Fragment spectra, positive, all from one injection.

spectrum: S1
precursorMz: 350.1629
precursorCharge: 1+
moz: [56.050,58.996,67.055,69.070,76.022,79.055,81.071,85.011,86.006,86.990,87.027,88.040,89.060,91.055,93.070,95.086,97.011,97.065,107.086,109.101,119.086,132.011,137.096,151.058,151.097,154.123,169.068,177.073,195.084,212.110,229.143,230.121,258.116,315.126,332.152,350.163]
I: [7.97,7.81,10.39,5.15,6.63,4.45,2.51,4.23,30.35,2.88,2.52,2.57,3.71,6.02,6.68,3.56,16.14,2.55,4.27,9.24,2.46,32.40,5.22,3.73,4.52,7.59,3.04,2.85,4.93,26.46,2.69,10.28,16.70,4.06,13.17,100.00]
annotation: ["C3H6N+","C2H3S+","C5H7+","C5H9+","C2H6NS+","C6H7+","C6H9+","C4H5S+","C3H4NS+","C3H3OS+","C4H7S+","C3H6NO2+","C4H9O2+","C7H7+","C7H9+","C7H11+","C5H5S+","C6H9O+","C8H11+","C8H13+","C9H11+","C4H6NO2S+","C9H13O+","C9H11S+ (loss of C6H17NO6)","C6H15O4+ (loss of C9H13NO2S)","C9H16NO+ (loss of C6H12O5S)","C9H13OS+ (loss of C6H15NO5)","C11H13S+ (loss of C4H15NO6)",null,"C11H18NOS+ (loss of C4H10O5)",null,"C11H20NO2S+ (loss of C4H8O4)","C12H20NO3S+ (loss of C3H8O3)","C15H23O5S+ (loss of H2O + NH3)",null,"precursor"]
Annotation: Ion C15H28NO6S+, likely [M+H]+ of C15H27NO6S; structure open. Likely class: Carboxylic acids and derivatives. (p = 0.91). RT 3.2 min.
Possible structures for C15H27NO6S [M+H]+ (probability): O=C(CCCCCCCC1NC(C(=O)O)CS1)OCC(O)CO (in silico) (0.22) | not listed (0.78)

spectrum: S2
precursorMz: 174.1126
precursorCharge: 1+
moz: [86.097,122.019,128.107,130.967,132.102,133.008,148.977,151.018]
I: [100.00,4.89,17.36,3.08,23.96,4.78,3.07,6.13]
annotation: ["C5H12N+ (loss of C3H4O3)",null,"C7H14NO+ (loss of CH2O2)",null,"C6H14NO2+ (loss of C2H2O)",null,null,null]
Annotation: Ion C8H16NO3+, likely [M+H]+ of C8H15NO3; structure open. (p = 0.97). RT 3.0 min.
Possible structures for C8H15NO3 [M+H]+ (probability): N-acetyl-l-leucine, CC(=O)NC(CC(C)C)C(=O)O (0.19) | N-Acetyl-allo-isoleucine, CCC(C)C(NC(C)=O)C(=O)O (0.12) | N-acetyl-d-norleucine, CCCCC(NC(C)=O)C(=O)O (0.10) | not listed (0.59)

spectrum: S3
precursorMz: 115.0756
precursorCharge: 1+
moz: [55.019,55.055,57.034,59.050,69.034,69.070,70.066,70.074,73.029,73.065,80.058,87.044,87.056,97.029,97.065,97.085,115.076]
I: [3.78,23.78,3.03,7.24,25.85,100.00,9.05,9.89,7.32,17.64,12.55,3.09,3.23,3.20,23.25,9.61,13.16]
annotation: [null,"C4H7+ (loss of C2H4O2)",null,"C3H7O+ (loss of C3H4O)","C4H5O+ (loss of C2H6O)","C5H9+ (loss of CH2O2)",null,null,"C3H5O2+ (loss of C3H6)","C4H9O+ (loss of C2H2O)",null,null,null,null,"C6H9O+ (loss of H2O)",null,"precursor"]
Annotation: Ion C6H11O2+, likely [M+H]+ of C6H10O2; structure open. Likely class: Lactones. (p = 0.97). RT 0.1 min.

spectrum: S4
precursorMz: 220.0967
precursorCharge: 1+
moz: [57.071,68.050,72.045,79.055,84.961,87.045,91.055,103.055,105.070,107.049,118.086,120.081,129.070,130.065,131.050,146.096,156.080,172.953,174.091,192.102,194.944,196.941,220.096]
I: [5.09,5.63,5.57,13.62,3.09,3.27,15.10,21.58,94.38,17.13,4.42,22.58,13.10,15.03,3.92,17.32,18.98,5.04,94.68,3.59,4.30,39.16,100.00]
annotation: ["C4H9+ (loss of C8H5NO3)","C4H6N+ (loss of C8H8O3)","C3H6NO+ (loss of C9H8O2)","C6H7+ (loss of C6H7NO3)",null,null,"C7H7+ (loss of C5H7NO3)","C8H7+ (loss of C4H7NO3)","C8H9+ (loss of C4H5NO3)","C7H7O+ (loss of C5H7NO2)",null,"C8H10N+ (loss of C4H4O3)","C10H9+ (loss of C2H5NO3)","C9H8N+ (loss of C3H6O3)","C9H7O+ (loss of C3H7NO2)","C10H12N+ (loss of C2H2O3)","C11H10N+ (loss of CH2O2 + H2O)",null,"C11H12NO+ (loss of CH2O2)",null,null,null,"precursor"]
Annotation: Composition C12H14NO3+; not identified further. Likely class: Carboxylic acids and derivatives. (p = 0.99). RT 3.4 min.

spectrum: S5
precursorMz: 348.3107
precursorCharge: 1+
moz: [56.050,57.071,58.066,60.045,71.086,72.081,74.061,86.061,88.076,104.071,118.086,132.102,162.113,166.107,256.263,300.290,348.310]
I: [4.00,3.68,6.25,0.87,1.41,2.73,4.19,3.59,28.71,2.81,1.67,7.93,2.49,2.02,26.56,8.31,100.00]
annotation: ["C3H6N+","C4H9+","C3H8N+",null,"C5H11+","C4H10N+","C3H8NO+","C4H8NO+","C4H10NO+","C4H10NO2+","C5H12NO2+","C6H14NO2+","C7H16NO3+ (loss of C12H26O)","C6H16NO4+ (loss of C13H26)","C16H34NO+ (loss of C3H8O3)","C18H38NO2+ (loss of CH4O2)","precursor"]
Annotation: Composition C19H42NO4+; not identified further. Likely class: Organonitrogen compounds. (p = 0.97). RT 5.6 min.

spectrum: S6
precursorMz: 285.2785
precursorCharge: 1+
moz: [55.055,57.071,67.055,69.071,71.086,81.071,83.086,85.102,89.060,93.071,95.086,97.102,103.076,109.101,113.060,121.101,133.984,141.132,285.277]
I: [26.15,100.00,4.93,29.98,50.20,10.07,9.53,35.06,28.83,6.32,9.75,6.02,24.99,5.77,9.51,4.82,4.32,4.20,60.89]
annotation: [null,"C4H9+","C5H7+","C5H9+","C5H11+","C6H9+","C6H11+",null,null,null,"C7H11+ (loss of C11H26O2)",null,"C5H11O2+ (loss of C13H26)",null,null,null,null,null,"precursor"]
Annotation: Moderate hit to Methyl heptadecanoate, CCCCCCCCCCCCCCCCC(=O)OC; C18H36O2 as [M+H]+. The formula is firmer than the structure. The spectrum does not place double bonds or branches. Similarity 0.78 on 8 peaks. RT 0.1 min.

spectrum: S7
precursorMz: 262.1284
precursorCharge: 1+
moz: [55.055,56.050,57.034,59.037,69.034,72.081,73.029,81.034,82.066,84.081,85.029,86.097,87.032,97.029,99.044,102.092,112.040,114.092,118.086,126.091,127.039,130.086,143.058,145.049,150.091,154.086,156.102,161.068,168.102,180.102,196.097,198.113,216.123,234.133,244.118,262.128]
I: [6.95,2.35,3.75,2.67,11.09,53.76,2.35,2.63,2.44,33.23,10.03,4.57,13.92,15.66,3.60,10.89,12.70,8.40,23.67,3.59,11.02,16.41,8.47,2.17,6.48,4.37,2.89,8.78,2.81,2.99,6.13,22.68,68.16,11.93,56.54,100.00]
annotation: ["C4H7+",null,"C3H5O+",null,"C4H5O+ (loss of C7H15NO5)","C4H10N+ (loss of C7H10O6)",null,null,null,"C5H10N+ (loss of C6H10O6)","C4H5O2+ (loss of C7H15NO4)","C5H12N+ (loss of C6H8O6)",null,"C5H5O2+ (loss of C6H15NO4)","C5H7O2+ (loss of C6H13NO4)","C5H12NO+ (loss of C6H8O5)","C5H6NO2+ (loss of C6H14O4)","C6H12NO+ (loss of C5H8O5)","C5H12NO2+ (loss of C6H8O4)","C7H12NO+ (loss of C4H8O5)","C6H7O3+ (loss of C5H13NO3)","C6H12NO2+ (loss of C5H8O4)",null,null,"C9H12NO+ (loss of C2H8O5)","C8H12NO2+ (loss of C3H8O4)","C8H14NO2+ (loss of C3H6O4)",null,"C9H14NO2+ (loss of C2H6O4)","C10H14NO2+ (loss of CH6O4)","C10H14NO3+ (loss of CH6O3)","C10H16NO3+ (loss of CH2O2 + H2O)","C10H18NO4+ (loss of CH2O2)","C10H20NO5+ (loss of CO)","C11H18NO5+ (loss of H2O)","precursor"]
Annotation: Composition C11H20NO6+; not identified further. Likely class: Carboxylic acids and derivatives. (p = 1.00). RT 0.4 min.

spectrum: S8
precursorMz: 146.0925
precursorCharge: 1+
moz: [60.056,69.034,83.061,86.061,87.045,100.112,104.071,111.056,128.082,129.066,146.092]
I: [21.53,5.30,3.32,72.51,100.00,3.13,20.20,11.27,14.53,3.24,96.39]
annotation: [null,"C4H5O+ (loss of CH7N3O)","C4H7N2+ (loss of CH5NO2)","C4H8NO+ (loss of CH4N2O)","C4H7O2+ from *CCCC(=O)O",null,"C4H10NO2+ (loss of CH2N2)","C5H7N2O+ (loss of H2O + NH3)","C5H10N3O+ (loss of H2O)","C5H9N2O2+ (loss of NH3)","precursor"]
Annotation: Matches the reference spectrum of 4-guanidinobutanoic acid. Formula C5H11N3O2, ion [M+H]+, structure N=C(N)NCCCC(=O)O. (Organic acids and derivatives / Carboxylic acids and derivatives). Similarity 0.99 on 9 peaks. RT 0.4 min.

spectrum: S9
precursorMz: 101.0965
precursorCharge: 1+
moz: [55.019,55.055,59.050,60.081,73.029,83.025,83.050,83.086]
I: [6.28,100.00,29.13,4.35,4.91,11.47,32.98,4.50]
annotation: [null,"C4H7+ (loss of C2H6O)","C3H7O+ (loss of C3H6)",null,null,null,null,"C6H11+ (loss of H2O)"]
Annotation: Ion C6H13O+, likely [M+H]+ of C6H12O; structure open. (p = 0.99). RT 0.2 min.
Possible structures for C6H12O [M+H]+ (probability): 3-Hexen-1-ol, CCC=CCCO (0.27) | 1-hexen-3-ol, C=CC(O)CCC (0.07) | Methyl isobutyl ketone, CC(=O)CC(C)C (0.06) | 3-Methyl-1-penten-3-ol, C=CC(C)(O)CC (0.05) | not listed (0.55)

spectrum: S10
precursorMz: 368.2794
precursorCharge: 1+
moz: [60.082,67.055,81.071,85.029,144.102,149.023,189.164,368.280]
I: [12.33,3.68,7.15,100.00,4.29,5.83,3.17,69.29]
annotation: ["C3H10N+",null,"C6H9+","C4H5O2+","C7H14NO2+","C8H5O3+",null,"precursor"]
Annotation: Composition C21H38NO4+; not identified further. Likely class: Fatty Acyls. (p = 1.00). RT 5.6 min.

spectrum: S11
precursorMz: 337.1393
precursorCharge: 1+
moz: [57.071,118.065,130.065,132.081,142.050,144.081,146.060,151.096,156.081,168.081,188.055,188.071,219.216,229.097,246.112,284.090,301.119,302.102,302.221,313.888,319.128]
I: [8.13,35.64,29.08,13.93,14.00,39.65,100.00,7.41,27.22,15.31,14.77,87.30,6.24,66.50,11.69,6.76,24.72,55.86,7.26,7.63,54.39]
annotation: ["C4H9+","C8H8N+","C9H8N+","C9H10N+","C6H8NO3+ (loss of C10H13NO3)","C10H10N+ (loss of C6H11NO6)","C9H8NO+ (loss of C7H13NO5)",null,"C11H10N+ (loss of C5H11NO6)","C12H10N+ (loss of C4H11NO6)","C7H10NO5+ (loss of C9H11NO)","C11H10NO2+ (loss of C5H11NO4)",null,"C13H13N2O2+ (loss of C3H8O4)","C14H16NO3+ (loss of C2H5NO3)",null,"C16H17N2O4+ (loss of 2 H2O)","C16H16NO5+ (loss of H2O + NH3)",null,null,"C16H19N2O5+ (loss of H2O)"]
Annotation: Ion C16H21N2O6+, likely [M+H]+ of C16H20N2O6; structure open. (p = 0.97). RT 1.4 min.
Possible structures for C16H20N2O6 [M+H]+ (probability): NC(Cc1cn(C2OCC(O)C(O)C2O)c2ccccc12)C(=O)O (0.08) | NC(Cc1c(C2OCC(O)C(O)C2O)[nH]c2ccccc12)C(=O)O (0.08) | NC(Cc1cn(C2OC(CO)C(O)C2O)c2ccccc12)C(=O)O (in silico) (0.05) | O=C(O)C1Cc2c([nH]c3ccccc23)C(C(O)C(O)C(O)CO)N1 (0.05) | not listed (0.74)

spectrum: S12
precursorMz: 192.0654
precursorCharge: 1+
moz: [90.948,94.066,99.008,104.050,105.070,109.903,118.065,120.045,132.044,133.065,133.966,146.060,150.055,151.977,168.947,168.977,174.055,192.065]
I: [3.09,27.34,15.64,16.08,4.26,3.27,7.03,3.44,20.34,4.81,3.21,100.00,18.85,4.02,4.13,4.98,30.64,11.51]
annotation: [null,"C6H8N+ (loss of C4H2O3)","C4H3O3+ (loss of C6H7N)","C7H6N+ (loss of C3H4O3)","C8H9+ (loss of C2HNO3)",null,"C8H8N+ (loss of C2H2O3)",null,"C8H6NO+ (loss of C2H4O2)","C9H9O+ (loss of CHNO2)",null,"C9H8NO+ (loss of CH2O2)","C8H8NO2+ (loss of C2H2O)",null,null,null,"C10H8NO2+ (loss of H2O)","precursor"]
Annotation: Composition C10H10NO3+; not identified further. (p = 1.00). RT 0.7 min.

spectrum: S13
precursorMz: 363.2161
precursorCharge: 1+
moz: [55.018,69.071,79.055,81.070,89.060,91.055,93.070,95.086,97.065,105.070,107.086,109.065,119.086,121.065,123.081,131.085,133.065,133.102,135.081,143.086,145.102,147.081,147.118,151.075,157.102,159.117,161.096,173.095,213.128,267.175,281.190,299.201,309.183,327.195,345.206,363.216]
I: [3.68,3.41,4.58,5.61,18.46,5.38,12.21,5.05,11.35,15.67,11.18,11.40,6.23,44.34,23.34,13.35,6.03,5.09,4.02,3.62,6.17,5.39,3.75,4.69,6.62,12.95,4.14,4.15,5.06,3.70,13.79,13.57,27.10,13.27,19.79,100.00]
annotation: ["C3H3O+","C5H9+","C6H7+","C6H9+",null,"C7H7+","C7H9+","C7H11+","C6H9O+","C8H9+","C8H11+","C7H9O+","C9H11+","C8H9O+","C8H11O+","C10H11+","C9H9O+","C10H13+","C9H11O+","C11H11+","C11H13+","C10H11O+","C11H15+","C9H11O2+","C12H13+","C12H15+","C11H13O+",null,"C15H17O+ (loss of C6H14O4)","C19H23O+ (loss of C2H8O4)","C20H25O+ (loss of CH6O4)","C20H27O2+ (loss of CH2O2 + H2O)",null,null,"C21H29O4+ (loss of H2O)","precursor"]
Annotation: Ion C21H31O5+, likely [M+H]+ of C21H30O5; structure open. Likely class: Steroids and steroid derivatives. (p = 0.97). RT 4.7 min.
Possible structures for C21H30O5 [M+H]+ (probability): Hydrocortisone, CC12CCC(=O)C=C1CCC1C2C(O)CC2(C)C1CCC2(O)C(=O)CO (0.13) | 6-Hydroxycorticosterone, CC12CCC(=O)C=C1C(O)CC1C2C(O)CC2(C)C(C(=O)CO)CCC12 (0.07) | CC12CCC(=O)C=C1CCC1C2C(O)CC2(C=O)C(C(O)CO)CCC12 (0.06) | CC12CCC(=O)C=C1CCC1C2C(O)CC2(C)C(C(=O)C(O)O)CCC12 (0.05) | not listed (0.69)

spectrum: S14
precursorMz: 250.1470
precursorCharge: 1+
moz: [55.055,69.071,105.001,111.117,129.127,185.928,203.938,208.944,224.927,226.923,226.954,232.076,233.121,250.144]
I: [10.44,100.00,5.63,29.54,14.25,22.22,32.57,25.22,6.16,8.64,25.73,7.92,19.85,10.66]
annotation: ["C4H7+ (loss of C7H17NO3S)","C5H9+ (loss of C6H15NO3S)","C3H5O2S+ (loss of C8H19NO)","C8H15+ (loss of C3H9NO3S)","C8H17O+ (loss of C3H7NO2S)",null,null,null,null,null,null,null,"C11H21O3S+ (loss of NH3)",null]
Annotation: Composition C11H24NO3S+; not identified further. (p = 1.00). RT 3.4 min.

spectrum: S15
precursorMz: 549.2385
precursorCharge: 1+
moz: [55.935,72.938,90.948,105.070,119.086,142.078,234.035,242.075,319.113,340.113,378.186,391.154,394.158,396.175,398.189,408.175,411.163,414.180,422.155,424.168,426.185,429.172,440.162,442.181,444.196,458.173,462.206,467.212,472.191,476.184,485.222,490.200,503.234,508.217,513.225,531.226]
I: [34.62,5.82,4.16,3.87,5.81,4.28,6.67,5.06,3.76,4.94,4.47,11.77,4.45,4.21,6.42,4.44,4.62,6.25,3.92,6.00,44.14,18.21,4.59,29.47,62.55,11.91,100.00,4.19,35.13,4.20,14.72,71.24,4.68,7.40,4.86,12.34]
annotation: [null,null,null,null,"C9H11+","C6H9FN3+",null,null,null,null,null,null,null,null,"C22H25FN3O3+ (loss of C5H5N5O)",null,"C25H20FN4O+ (loss of C2H10N4O3)",null,null,null,null,"C25H22FN4O2+ (loss of C2H8N4O2)",null,null,"C24H23FN7O+ (loss of C3H7NO3)","C24H21FN7O2+ (loss of C3H9NO2)",null,null,"C25H23FN7O2+ (loss of C2H7NO2)","C24H23FN7O3+ (loss of C3H7NO)","C26H26FN8O+ (loss of CH2O2 + H2O)","C25H25FN7O3+ (loss of C2H5NO)","C26H28FN8O2+ (loss of CH2O2)",null,null,"C27H28FN8O3+ (loss of H2O)"]
Annotation: Formula C27H29FN8O4 ([M+H]+), rings plus double bonds: 17. No structure assigned. RT 5.3 min.

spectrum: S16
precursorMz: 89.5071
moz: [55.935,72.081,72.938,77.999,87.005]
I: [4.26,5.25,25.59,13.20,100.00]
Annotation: No annotation. RT 1.9 min.

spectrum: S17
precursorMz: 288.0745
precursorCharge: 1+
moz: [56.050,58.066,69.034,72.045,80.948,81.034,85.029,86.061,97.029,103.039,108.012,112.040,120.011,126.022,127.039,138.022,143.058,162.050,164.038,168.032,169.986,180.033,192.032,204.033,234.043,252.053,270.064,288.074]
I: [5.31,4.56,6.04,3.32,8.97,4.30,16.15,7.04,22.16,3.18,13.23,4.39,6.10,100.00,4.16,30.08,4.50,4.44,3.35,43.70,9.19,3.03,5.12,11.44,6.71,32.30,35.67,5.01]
annotation: [null,null,"C4H5O+",null,null,"C5H5O+",null,null,"C5H5O2+ (loss of C3H13NO6S)",null,"C2H6NO2S+ (loss of C6H12O6)",null,"C3H6NO2S+ (loss of C5H12O6)","C2H8NO3S+ (loss of C6H10O5)","C6H7O3+ (loss of C2H11NO5S)","C3H8NO3S+ (loss of C5H10O5)",null,null,"C5H10NO3S+ (loss of C3H8O5)","C4H10NO4S+ (loss of C4H8O4)",null,"C5H10NO4S+ (loss of C3H8O4)","C6H10NO4S+ (loss of C2H8O4)","C7H10NO4S+ (loss of CH8O4)","C8H12NO5S+ (loss of 3 H2O)","C8H14NO6S+ (loss of 2 H2O)","C8H16NO7S+ (loss of H2O)","precursor"]
Annotation: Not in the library, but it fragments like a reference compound (O=S(=O)(O)CCNCC(O)C(O)C(O)CO) offset by +27.9949 = +CO. That gives C8H17NO8S ([M+H]+). The scaffold is a hypothesis. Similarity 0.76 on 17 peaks. RT 0.3 min.

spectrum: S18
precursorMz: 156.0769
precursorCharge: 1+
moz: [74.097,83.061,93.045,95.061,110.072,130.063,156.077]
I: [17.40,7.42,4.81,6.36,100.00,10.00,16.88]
annotation: [null,"C4H7N2+ from *Cc1cnc[nH]1","C5H5N2+ (loss of CH5NO2)","C5H7N2+ (loss of CH3NO2)","C5H8N3+ histidine immonium",null,"precursor"]
Annotation: [M+H]+, C6H9N3O2, NC(Cc1cnc[nH]1)C(=O)O, histidine [level 2]. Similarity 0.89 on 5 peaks. RT 0.3 min.

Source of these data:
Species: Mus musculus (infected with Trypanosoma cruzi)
Acquired on: Q Exactive
Preparation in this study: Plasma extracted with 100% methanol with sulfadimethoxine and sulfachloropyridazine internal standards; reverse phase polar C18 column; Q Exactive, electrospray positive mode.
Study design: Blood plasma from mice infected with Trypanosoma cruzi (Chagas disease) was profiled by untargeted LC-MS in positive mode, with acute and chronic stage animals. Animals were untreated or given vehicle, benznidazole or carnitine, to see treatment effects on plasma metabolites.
Run details: treatment: vehicle; method: polar C18, positive mode, Q Exactive; material: blood plasma; latitude and longitude as deposited: 35.19 N, 97.44 W; health: chronic Chagas disease; extract: methanol (100%)
Dataset: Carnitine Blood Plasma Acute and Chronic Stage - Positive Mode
